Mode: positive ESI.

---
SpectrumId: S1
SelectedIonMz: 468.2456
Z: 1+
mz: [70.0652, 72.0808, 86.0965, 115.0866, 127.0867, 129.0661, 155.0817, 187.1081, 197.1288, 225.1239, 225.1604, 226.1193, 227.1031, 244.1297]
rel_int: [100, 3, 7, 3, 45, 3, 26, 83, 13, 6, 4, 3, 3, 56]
Ion formula C21H34N5O7+; adduct and structure open. Class: Polypeptides. Eluted at 3.6 min.
Peak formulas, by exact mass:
244.1297: C10H18N3O4+
225.1239: C11H17N2O3+
197.1288: C10H17N2O2+
187.1081: C8H15N2O3+
86.0965: C5H12N+
70.0652: C4H8N+

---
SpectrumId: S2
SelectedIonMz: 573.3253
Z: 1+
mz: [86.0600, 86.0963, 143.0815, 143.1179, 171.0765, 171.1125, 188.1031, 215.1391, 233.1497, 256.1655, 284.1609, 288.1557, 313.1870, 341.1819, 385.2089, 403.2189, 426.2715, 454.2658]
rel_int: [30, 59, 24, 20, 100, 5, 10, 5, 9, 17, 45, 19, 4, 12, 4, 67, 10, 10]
C25H45N6O9+; most likely C25H44N6O9 as [M+H]+. No structure assigned. Class: Carboxylic acids and derivatives. Eluted at 3.5 min.
Peak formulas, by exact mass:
454.2658: C21H36N5O6+
403.2189: C17H31N4O7+
385.2089: C17H29N4O6+
288.1557: C12H22N3O5+
284.1609: C13H22N3O4+
256.1655: C12H22N3O3+
233.1497: C10H21N2O4+
215.1391: C10H19N2O3+
188.1031: C7H14N3O3+
171.1125: C8H15N2O2+
171.0765: C7H11N2O3+
143.1179: C7H15N2O+
143.0815: C6H11N2O2+
86.0963: C5H12N+
86.0600: C4H8NO+

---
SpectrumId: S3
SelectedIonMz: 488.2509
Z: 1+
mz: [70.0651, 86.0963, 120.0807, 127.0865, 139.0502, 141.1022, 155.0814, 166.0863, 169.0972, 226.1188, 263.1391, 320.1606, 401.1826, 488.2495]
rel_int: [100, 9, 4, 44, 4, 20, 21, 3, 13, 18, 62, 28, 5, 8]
C24H34N5O6+; most likely C24H33N5O6 as [M+H]+. No structure assigned. Eluted at 3.6 min.
Peak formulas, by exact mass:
488.2495: precursor
401.1826: C20H25N4O5+
320.1606: C16H22N3O4+
263.1391: C14H19N2O3+
226.1188: C10H16N3O3+
169.0972: C8H13N2O2+
141.1022: C7H13N2O+
120.0807: C8H10N+
86.0963: C5H12N+
70.0651: C4H8N+
Ranked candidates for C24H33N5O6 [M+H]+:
CC(NC(=O)C1CCCN1)C(=O)NCC(=O)N1CCCC1C(=O)NC(Cc1ccccc1)C(=O)O: 49%
not listed: 51%

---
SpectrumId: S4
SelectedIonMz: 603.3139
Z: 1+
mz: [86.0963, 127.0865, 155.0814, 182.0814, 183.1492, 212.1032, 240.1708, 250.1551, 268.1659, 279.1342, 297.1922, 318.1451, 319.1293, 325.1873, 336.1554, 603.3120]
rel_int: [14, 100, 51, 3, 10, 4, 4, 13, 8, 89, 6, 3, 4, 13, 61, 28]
C29H43N6O8+; most likely C29H42N6O8 as [M+H]+. No structure assigned. Eluted at 3.6 min.
Peak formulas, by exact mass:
603.3120: precursor
336.1554: C16H22N3O5+
279.1342: C14H19N2O4+
268.1659: C13H22N3O3+
250.1551: C13H20N3O2+
212.1032: C9H14N3O3+
183.1492: C10H19N2O+
86.0963: C5H12N+

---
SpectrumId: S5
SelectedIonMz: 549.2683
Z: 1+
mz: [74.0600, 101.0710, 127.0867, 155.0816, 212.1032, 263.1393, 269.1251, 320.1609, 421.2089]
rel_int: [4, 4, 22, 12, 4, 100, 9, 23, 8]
C25H37N6O8+; most likely C25H36N6O8 as [M+H]+. No structure assigned. Class: Polypeptides. Eluted at 3.5 min.
Peak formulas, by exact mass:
421.2089: C20H29N4O6+
320.1609: C16H22N3O4+
269.1251: C11H17N4O4+
263.1393: C14H19N2O3+
212.1032: C9H14N3O3+
101.0710: C4H9N2O+
74.0600: C3H8NO+

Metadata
Sample origin: Burkholderia
Acquired on: Orbitrap ID-X
Preparation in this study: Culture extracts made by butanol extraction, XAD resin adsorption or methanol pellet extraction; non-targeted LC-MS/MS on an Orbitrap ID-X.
Extract: XAD resin
Method: Orbitrap ID-X LC-MS/MS
Medium: 2S4G
Title: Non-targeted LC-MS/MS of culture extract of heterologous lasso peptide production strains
